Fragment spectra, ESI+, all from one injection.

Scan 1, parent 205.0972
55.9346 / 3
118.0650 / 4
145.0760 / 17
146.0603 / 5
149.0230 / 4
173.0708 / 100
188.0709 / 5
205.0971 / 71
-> Tentative composition C11H13N2O2+. Estimated probability 0.84. RT = 3.7 min.
Assigned peaks: 118.0650: C8H8N+ | 145.0760: C9H9N2+ | 146.0603: C9H8NO+ | 173.0708: C10H9N2O+ | 188.0709: C11H10NO2+ | 205.0971: C11H13N2O2+ precursor

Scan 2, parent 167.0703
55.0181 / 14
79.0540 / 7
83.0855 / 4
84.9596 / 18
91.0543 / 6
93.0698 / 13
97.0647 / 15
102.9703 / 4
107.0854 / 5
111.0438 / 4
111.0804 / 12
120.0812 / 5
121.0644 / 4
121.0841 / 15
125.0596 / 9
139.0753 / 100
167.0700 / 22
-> Composition C9H11O3+; not identified further. Estimated probability 1.00. RT = 3.8 min.
Assigned peaks: 55.0181: C3H3O+ | 79.0540: C6H7+ | 83.0855: C6H11+ | 91.0543: C7H7+ | 93.0698: C7H9+ | 97.0647: C6H9O+ | 111.0804: C7H11O+ | 121.0644: C8H9O+ | 125.0596: C7H9O2+ | 139.0753: C8H11O2+ | 167.0700: C9H11O3+ precursor

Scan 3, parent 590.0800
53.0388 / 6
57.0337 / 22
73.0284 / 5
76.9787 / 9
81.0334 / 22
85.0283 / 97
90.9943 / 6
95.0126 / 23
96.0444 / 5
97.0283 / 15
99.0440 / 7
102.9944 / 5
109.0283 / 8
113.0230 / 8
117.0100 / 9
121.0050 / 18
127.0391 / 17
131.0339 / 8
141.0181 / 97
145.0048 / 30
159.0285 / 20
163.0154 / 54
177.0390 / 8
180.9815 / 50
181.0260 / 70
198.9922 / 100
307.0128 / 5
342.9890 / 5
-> C18H31Cl3NO14+; most likely C18H27Cl3O14 as [M+NH4]+. No structure assigned. Estimated probability 0.95. RT = 3.9 min.
Assigned peaks: 53.0388: C4H5+ | 57.0337: C3H5O+ | 73.0284: C3H5O2+ | 76.9787: C2H2ClO+ | 81.0334: C5H5O+ | 85.0283: C4H5O2+ | 90.9943: C3H4ClO+ | 95.0126: C5H3O2+ | 97.0283: C5H5O2+ | 99.0440: C5H7O2+ | 102.9944: C4H4ClO+ | 109.0283: C6H5O2+ | 113.0230: C5H5O3+ | 117.0100: C5H6ClO+ | 121.0050: C4H6ClO2+ | 127.0391: C6H7O3+ | 131.0339: C5H7O4+ | 141.0181: C6H5O4+ | 145.0048: C6H6ClO2+ | 159.0285: C6H7O5+ | 163.0154: C6H8ClO3+ | 177.0390: C6H9O6+ | 180.9815: C6H7Cl2O2+ | 181.0260: C6H10ClO4+ | 198.9922: C6H9Cl2O3+ | 307.0128: C12H13Cl2O5+
Candidates for C18H27Cl3O14 [M+NH4]+, with the chance of each: O=C(O)C1OC(OCC2OC(OC3(CCl)OC(CCl)C(O)C3O)C(O)C(O)C2Cl)C(O)C(O)C1O: 0.24 | O=C(O)C1OC(OC2C(OC3(CCl)OC(CCl)C(O)C3O)OC(CO)C(Cl)C2O)C(O)C(O)C1O (in silico): 0.03 | none of these: 0.73

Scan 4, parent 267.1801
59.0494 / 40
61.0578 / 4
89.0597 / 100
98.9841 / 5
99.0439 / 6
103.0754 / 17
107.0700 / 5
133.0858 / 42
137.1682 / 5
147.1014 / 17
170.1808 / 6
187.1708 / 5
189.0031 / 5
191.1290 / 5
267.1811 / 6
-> C12H27O6+; most likely C12H26O6 as [M+H]+. No structure assigned. Likely class: Organooxygen compounds. Estimated probability 0.98. RT = 4.0 min.
Assigned peaks: 59.0494: C3H7O+ | 89.0597: C4H9O2+ | 99.0439: C5H7O2+ | 103.0754: C5H11O2+ | 107.0700: C4H11O3+ | 133.0858: C6H13O3+ | 147.1014: C7H15O3+ | 267.1811: C12H27O6+ precursor
Candidates for C12H26O6 [M+H]+, with the chance of each: CC(O)COCCOCCOCCOCC(C)O: 0.08 | CC(CO)OCCOCCOCCOC(C)CO: 0.05 | OCCCOCCOCCOCCOCCCO: 0.05 | CC(CO)OCC(C)OCCOCCOCCO (in silico): 0.04 | CC(O)COC(C)COCCOCCOCCO (in silico): 0.03 | none of these: 0.75

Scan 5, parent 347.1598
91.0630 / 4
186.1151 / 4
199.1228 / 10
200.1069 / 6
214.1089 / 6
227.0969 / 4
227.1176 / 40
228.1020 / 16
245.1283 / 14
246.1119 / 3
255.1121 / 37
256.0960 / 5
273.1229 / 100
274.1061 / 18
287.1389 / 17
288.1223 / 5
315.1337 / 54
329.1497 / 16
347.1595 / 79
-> Composition C18H23N2O5+; not identified further. Estimated probability 0.99. RT = 4.0 min.
Assigned peaks: 199.1228: C13H15N2+ | 200.1069: C13H14NO+ | 227.1176: C14H15N2O+ | 228.1020: C14H14NO2+ | 245.1283: C14H17N2O2+ | 255.1121: C15H15N2O2+ | 256.0960: C15H14NO3+ | 273.1229: C15H17N2O3+ | 274.1061: C15H16NO4+ | 287.1389: C16H19N2O3+ | 288.1223: C16H18NO4+ | 315.1337: C17H19N2O4+ | 329.1497: C18H21N2O4+ | 347.1595: C18H23N2O5+ precursor

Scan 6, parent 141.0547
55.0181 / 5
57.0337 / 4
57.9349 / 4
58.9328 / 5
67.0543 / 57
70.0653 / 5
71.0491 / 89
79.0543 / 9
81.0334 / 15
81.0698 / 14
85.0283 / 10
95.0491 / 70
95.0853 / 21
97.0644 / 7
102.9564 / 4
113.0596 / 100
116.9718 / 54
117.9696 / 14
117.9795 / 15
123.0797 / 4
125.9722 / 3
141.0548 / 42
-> Composition C7H9O3+; not identified further. Estimated probability 0.99. RT = 4.2 min.
Assigned peaks: 55.0181: C3H3O+ | 67.0543: C5H7+ | 71.0491: C4H7O+ | 79.0543: C6H7+ | 81.0334: C5H5O+ | 85.0283: C4H5O2+ | 95.0491: C6H7O+ | 97.0644: C6H9O+ | 113.0596: C6H9O2+ | 141.0548: C7H9O3+ precursor

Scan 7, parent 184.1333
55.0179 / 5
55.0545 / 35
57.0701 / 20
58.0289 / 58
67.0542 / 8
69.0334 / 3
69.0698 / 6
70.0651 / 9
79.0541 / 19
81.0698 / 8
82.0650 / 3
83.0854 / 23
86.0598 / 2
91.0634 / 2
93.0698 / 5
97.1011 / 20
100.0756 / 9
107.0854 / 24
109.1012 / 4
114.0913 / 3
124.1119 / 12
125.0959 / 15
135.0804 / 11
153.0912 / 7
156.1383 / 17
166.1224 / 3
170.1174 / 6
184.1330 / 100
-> Composition C10H18NO2+; not identified further. Estimated probability 0.99. RT = 4.2 min.
Assigned peaks: 55.0179: C3H3O+ | 55.0545: C4H7+ | 57.0701: C4H9+ | 58.0289: C2H4NO+ | 67.0542: C5H7+ | 69.0334: C4H5O+ | 69.0698: C5H9+ | 70.0651: C4H8N+ | 79.0541: C6H7+ | 81.0698: C6H9+ | 82.0650: C5H8N+ | 83.0854: C6H11+ | 93.0698: C7H9+ | 97.1011: C7H13+ | 100.0756: C5H10NO+ | 107.0854: C8H11+ | 109.1012: C8H13+ | 114.0913: C6H12NO+ | 124.1119: C8H14N+ | 125.0959: C8H13O+ | 135.0804: C9H11O+ | 153.0912: C9H13O2+ | 156.1383: C9H18NO+ | 166.1224: C10H16NO+ | 170.1174: C9H16NO2+ | 184.1330: C10H18NO2+ precursor

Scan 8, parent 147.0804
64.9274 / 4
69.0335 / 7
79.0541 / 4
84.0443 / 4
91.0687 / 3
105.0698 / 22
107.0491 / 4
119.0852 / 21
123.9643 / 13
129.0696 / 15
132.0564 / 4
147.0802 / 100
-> Composition C10H11O+; not identified further. Estimated probability 1.00. RT = 4.2 min.
Assigned peaks: 69.0335: C4H5O+ | 79.0541: C6H7+ | 105.0698: C8H9+ | 107.0491: C7H7O+ | 119.0852: C9H11+ | 129.0696: C10H9+ | 132.0564: C9H8O+• | 147.0802: C10H11O+ precursor

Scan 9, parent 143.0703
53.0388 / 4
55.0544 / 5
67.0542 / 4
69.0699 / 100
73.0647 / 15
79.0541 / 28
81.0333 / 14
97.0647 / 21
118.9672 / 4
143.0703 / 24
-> Composition C7H11O3+; not identified further. May be an in-source fragment. Estimated probability 1.00. RT = 4.3 min.
Assigned peaks: 55.0544: C4H7+ | 69.0699: C5H9+ | 73.0647: C4H9O+ | 79.0541: C6H7+ | 81.0333: C5H5O+ | 97.0647: C6H9O+ | 143.0703: C7H11O3+ precursor

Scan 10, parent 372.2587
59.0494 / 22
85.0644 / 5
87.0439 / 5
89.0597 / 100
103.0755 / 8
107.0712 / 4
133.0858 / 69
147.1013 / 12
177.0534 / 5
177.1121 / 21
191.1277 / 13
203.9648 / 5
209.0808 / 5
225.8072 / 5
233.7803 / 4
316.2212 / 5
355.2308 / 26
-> C16H38NO8+; most likely C16H34O8 as [M+NH4]+. No structure assigned. Likely class: Organooxygen compounds. Estimated probability 0.98. RT = 4.3 min.
Assigned peaks: 59.0494: C3H7O+ | 85.0644: C5H9O+ | 87.0439: C4H7O2+ | 89.0597: C4H9O2+ | 103.0755: C5H11O2+ | 107.0712: C4H11O3+ | 133.0858: C6H13O3+ | 147.1013: C7H15O3+ | 177.1121: C8H17O4+ | 191.1277: C9H19O4+
Candidates for C16H34O8 [M+NH4]+, with the chance of each: COCCOCCOCCOCCOCCOCCOCCOC: 0.08 | CC(O)COC(C)COCCOCCOCCOCCOCCO (in silico): 0.06 | OCCCOCCOCCOCCOCCOCCOCCCO: 0.04 | none of these: 0.82

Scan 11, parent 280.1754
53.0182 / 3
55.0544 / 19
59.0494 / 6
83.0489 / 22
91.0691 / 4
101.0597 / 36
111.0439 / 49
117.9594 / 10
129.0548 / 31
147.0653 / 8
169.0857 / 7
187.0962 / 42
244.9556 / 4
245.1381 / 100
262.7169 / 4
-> Composition C12H26NO6+; not identified further. Likely class: Fatty Acyls. Estimated probability 0.96. RT = 4.3 min.
Assigned peaks: 55.0544: C4H7+ | 59.0494: C3H7O+ | 83.0489: C5H7O+ | 101.0597: C5H9O2+ | 111.0439: C6H7O2+ | 129.0548: C6H9O3+ | 147.0653: C6H11O4+ | 169.0857: C9H13O3+ | 187.0962: C9H15O4+ | 245.1381: C12H21O5+

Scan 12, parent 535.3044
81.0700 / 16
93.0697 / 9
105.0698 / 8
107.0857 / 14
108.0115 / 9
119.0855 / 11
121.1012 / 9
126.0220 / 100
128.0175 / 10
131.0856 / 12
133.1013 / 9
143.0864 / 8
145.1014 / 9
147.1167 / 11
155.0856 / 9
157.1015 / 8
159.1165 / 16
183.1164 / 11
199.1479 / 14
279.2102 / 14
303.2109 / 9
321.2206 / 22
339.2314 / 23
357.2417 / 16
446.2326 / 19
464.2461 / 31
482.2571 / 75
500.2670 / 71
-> Level 3: related to the [M+NH4]+ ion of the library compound, CC(CCC(=O)O)C1CCC2C3C(O)CC4CC(NCCS(=O)(=O)O)CCC4(C)C3CC(O)C12C, with +O -CH2 (+1.9793 Da). 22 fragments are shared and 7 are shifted. That gives C25H43NO8S ([M+NH4]+). The formula is firmer than the structure. RT = 4.4 min.
Assigned peaks: 81.0700: C6H9+ | 93.0697: C7H9+ | 105.0698: C8H9+ | 107.0857: C8H11+ | 108.0115: C2H6NO2S+ | 119.0855: C9H11+ | 121.1012: C9H13+ | 126.0220: C2H8NO3S+ | 131.0856: C10H11+ | 133.1013: C10H13+ | 143.0864: C11H11+ | 145.1014: C11H13+ | 147.1167: C11H15+ | 157.1015: C12H13+ | 159.1165: C12H15+ | 183.1164: C14H15+ | 199.1479: C15H19+ | 357.2417: C23H33O3+ | 446.2326: C22H38O7S+• | 464.2461: C25H38NO5S+ | 482.2571: C25H40NO6S+ | 500.2670: C25H42NO7S+

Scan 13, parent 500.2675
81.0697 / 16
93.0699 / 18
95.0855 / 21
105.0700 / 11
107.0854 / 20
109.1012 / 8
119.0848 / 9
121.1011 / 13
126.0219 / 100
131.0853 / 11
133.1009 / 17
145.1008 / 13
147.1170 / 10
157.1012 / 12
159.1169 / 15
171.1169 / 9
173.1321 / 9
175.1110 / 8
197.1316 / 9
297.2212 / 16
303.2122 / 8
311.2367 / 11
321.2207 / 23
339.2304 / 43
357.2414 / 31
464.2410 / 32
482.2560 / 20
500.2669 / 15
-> Composition C25H42NO7S+; not identified further. Likely class: Steroids and steroid derivatives. Estimated probability 1.00. May be an in-source fragment of scan 12. RT = 4.5 min.
Assigned peaks: 81.0697: C6H9+ | 93.0699: C7H9+ | 95.0855: C7H11+ | 105.0700: C8H9+ | 107.0854: C8H11+ | 109.1012: C8H13+ | 119.0848: C9H11+ | 121.1011: C9H13+ | 126.0219: C2H8NO3S+ | 131.0853: C10H11+ | 133.1009: C10H13+ | 145.1008: C11H13+ | 147.1170: C11H15+ | 157.1012: C12H13+ | 159.1169: C12H15+ | 171.1169: C13H15+ | 173.1321: C13H17+ | 175.1110: C12H15O+ | 197.1316: C15H17+ | 297.2212: C21H29O+ | 311.2367: C22H31O+ | 321.2207: C23H29O+ | 339.2304: C23H31O2+ | 357.2414: C23H33O3+ | 482.2560: C25H40NO6S+ | 500.2669: C25H42NO7S+ precursor

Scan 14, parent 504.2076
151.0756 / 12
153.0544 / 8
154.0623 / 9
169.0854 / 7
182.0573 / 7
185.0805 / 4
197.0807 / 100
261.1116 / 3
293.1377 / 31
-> C22H34NO12+; most likely C22H30O12 as [M+NH4]+. No structure assigned. Estimated probability 0.95. RT = 4.5 min.
Assigned peaks: 151.0756: C9H11O2+ | 153.0544: C8H9O3+ | 169.0854: C9H13O3+ | 197.0807: C10H13O4+ | 293.1377: C16H21O5+

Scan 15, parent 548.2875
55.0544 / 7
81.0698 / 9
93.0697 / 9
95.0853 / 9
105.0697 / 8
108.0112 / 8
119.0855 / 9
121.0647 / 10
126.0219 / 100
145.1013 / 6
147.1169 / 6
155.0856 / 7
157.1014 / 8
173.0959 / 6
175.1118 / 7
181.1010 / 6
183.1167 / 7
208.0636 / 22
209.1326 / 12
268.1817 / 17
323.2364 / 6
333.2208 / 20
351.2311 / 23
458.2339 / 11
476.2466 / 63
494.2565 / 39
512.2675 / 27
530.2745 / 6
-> C26H46NO9S+; most likely C26H45NO9S as [M+H]+. No structure assigned. Likely class: Steroids and steroid derivatives. Estimated probability 0.98. RT = 4.5 min.
Assigned peaks: 55.0544: C4H7+ | 81.0698: C6H9+ | 93.0697: C7H9+ | 95.0853: C7H11+ | 105.0697: C8H9+ | 108.0112: C2H6NO2S+ | 119.0855: C9H11+ | 121.0647: C8H9O+ | 126.0219: C2H8NO3S+ | 145.1013: C11H13+ | 147.1169: C11H15+ | 155.0856: C12H11+ | 157.1014: C12H13+ | 173.0959: C12H13O+ | 175.1118: C12H15O+ | 181.1010: C14H13+ | 183.1167: C14H15+ | 208.0636: C7H14NO4S+ | 209.1326: C16H17+ | 268.1817: C19H24O+• | 323.2364: C23H31O+ | 333.2208: C24H29O+ | 351.2311: C24H31O2+ | 458.2339: C26H36NO4S+ | 476.2466: C26H38NO5S+ | 494.2565: C26H40NO6S+ | 512.2675: C26H42NO7S+
Candidates for C26H45NO9S [M+H]+, with the chance of each: CC(CCC(=O)NCCS(=O)(=O)O)C1C(O)C(O)C2C3CC(O)C4(O)CC(O)CCC4(C)C3CCC12C (in silico): 0.10 | CC(CCC(=O)NCCS(=O)(=O)O)C1CCC2C3C(O)C(O)C4CC(O)C(O)CC4(C)C3CC(O)C12C (in silico): 0.03 | none of these: 0.87

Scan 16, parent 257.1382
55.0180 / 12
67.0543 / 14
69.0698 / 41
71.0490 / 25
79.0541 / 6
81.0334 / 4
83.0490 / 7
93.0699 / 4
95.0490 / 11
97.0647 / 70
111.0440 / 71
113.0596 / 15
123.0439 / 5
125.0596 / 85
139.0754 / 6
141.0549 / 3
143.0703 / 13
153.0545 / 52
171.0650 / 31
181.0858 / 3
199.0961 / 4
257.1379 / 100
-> Composition C13H21O5+; not identified further. Estimated probability 0.96. RT = 4.5 min.
Assigned peaks: 55.0180: C3H3O+ | 67.0543: C5H7+ | 69.0698: C5H9+ | 71.0490: C4H7O+ | 79.0541: C6H7+ | 81.0334: C5H5O+ | 83.0490: C5H7O+ | 93.0699: C7H9+ | 95.0490: C6H7O+ | 97.0647: C6H9O+ | 111.0440: C6H7O2+ | 113.0596: C6H9O2+ | 123.0439: C7H7O2+ | 125.0596: C7H9O2+ | 139.0754: C8H11O2+ | 143.0703: C7H11O3+ | 153.0545: C8H9O3+ | 171.0650: C8H11O4+ | 199.0961: C10H15O4+ | 257.1379: C13H21O5+ precursor

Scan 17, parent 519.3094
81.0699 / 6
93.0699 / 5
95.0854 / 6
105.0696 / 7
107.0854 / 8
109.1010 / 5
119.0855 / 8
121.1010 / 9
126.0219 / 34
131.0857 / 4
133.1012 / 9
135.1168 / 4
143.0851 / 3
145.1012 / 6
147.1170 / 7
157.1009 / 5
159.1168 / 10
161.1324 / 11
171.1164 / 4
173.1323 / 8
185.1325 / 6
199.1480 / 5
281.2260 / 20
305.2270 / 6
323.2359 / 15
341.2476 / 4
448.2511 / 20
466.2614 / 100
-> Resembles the [M+NH4]+ spectrum of Taurochenodeoxycholic acid (CC(CCC(=O)NCCS(=O)(=O)O)C1CCC2C3C(O)CC4CC(O)CCC4(C)C3CCC12C, m/z 517.3306); the precursor differs by +O -CH2. 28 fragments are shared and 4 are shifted. That gives C25H43NO7S ([M+NH4]+). Treat the relationship as a lead only. RT = 4.7 min.
Assigned peaks: 81.0699: C6H9+ | 93.0699: C7H9+ | 95.0854: C7H11+ | 105.0696: C8H9+ | 107.0854: C8H11+ | 109.1010: C8H13+ | 119.0855: C9H11+ | 121.1010: C9H13+ | 126.0219: C2H8NO3S+ | 131.0857: C10H11+ | 133.1012: C10H13+ | 135.1168: C10H15+ | 145.1012: C11H13+ | 147.1170: C11H15+ | 159.1168: C12H15+ | 161.1324: C12H17+ | 185.1325: C14H17+ | 199.1480: C15H19+ | 341.2476: C23H33O2+ | 466.2614: C25H40NO5S+

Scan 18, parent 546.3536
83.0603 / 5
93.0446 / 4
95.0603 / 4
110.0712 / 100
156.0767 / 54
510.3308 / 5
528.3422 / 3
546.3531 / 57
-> C30H48N3O6+; most likely C30H47N3O6 as [M+H]+. No structure assigned. Likely class: Steroids and steroid derivatives. Estimated probability 1.00. RT = 4.7 min.
Assigned peaks: 83.0603: C4H7N2+ | 93.0446: C5H5N2+ | 95.0603: C5H7N2+ | 110.0712: C5H8N3+ | 156.0767: C6H10N3O2+ | 510.3308: C30H44N3O4+ | 546.3531: C30H48N3O6+ precursor
Candidates for C30H47N3O6 [M+H]+, with the chance of each: His-CA, CC(CCC(=O)NC(Cc1cnc[nH]1)C(=O)O)C1CCC2C3C(O)CC4CC(O)CCC4(C)C3CC(O)C12C: 0.14 | His-bMCA, CC(CCC(=O)NC(Cc1cnc[nH]1)C(=O)O)C1CCC2C3C(O)C(O)C4CC(O)CCC4(C)C3CCC12C (in silico): 0.08 | none of these: 0.78

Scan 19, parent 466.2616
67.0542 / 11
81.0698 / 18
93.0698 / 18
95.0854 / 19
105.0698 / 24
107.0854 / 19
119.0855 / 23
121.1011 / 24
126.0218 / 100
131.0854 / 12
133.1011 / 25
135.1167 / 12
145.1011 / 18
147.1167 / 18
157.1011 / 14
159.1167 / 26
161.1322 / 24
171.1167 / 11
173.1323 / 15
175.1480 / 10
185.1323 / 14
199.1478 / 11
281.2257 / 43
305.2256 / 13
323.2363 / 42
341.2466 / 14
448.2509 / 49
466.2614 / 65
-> Composition C25H40NO5S+; not identified further. Likely class: Steroids and steroid derivatives. Estimated probability 0.99. May be an in-source fragment of scan 17. RT = 4.7 min.
Assigned peaks: 67.0542: C5H7+ | 81.0698: C6H9+ | 93.0698: C7H9+ | 95.0854: C7H11+ | 105.0698: C8H9+ | 107.0854: C8H11+ | 119.0855: C9H11+ | 121.1011: C9H13+ | 126.0218: C2H8NO3S+ | 131.0854: C10H11+ | 133.1011: C10H13+ | 135.1167: C10H15+ | 145.1011: C11H13+ | 147.1167: C11H15+ | 157.1011: C12H13+ | 159.1167: C12H15+ | 161.1322: C12H17+ | 171.1167: C13H15+ | 173.1323: C13H17+ | 175.1480: C13H19+ | 185.1323: C14H17+ | 199.1478: C15H19+ | 281.2257: C21H29+ | 305.2256: C23H29+ | 323.2363: C23H31O+ | 341.2466: C23H33O2+ | 448.2509: C25H38NO4S+ | 466.2614: C25H40NO5S+ precursor

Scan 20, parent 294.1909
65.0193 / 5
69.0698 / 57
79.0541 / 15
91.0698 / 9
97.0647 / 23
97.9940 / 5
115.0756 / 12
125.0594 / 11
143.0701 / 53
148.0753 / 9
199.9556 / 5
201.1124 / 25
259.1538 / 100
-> Tentative composition C13H28NO6+. Estimated probability 0.78. RT = 4.7 min.
Assigned peaks: 69.0698: C5H9+ | 79.0541: C6H7+ | 97.0647: C6H9O+ | 115.0756: C6H11O2+ | 125.0594: C7H9O2+ | 143.0701: C7H11O3+ | 148.0753: C9H10NO+ | 201.1124: C10H17O4+ | 259.1538: C13H23O5+

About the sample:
Sample origin: Mus musculus
Mass spectrometer: Q Exactive
Preparation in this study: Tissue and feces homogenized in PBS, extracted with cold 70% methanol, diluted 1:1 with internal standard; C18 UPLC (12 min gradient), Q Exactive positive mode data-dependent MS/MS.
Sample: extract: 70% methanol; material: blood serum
Title: BAAT knockout mouse metabolome
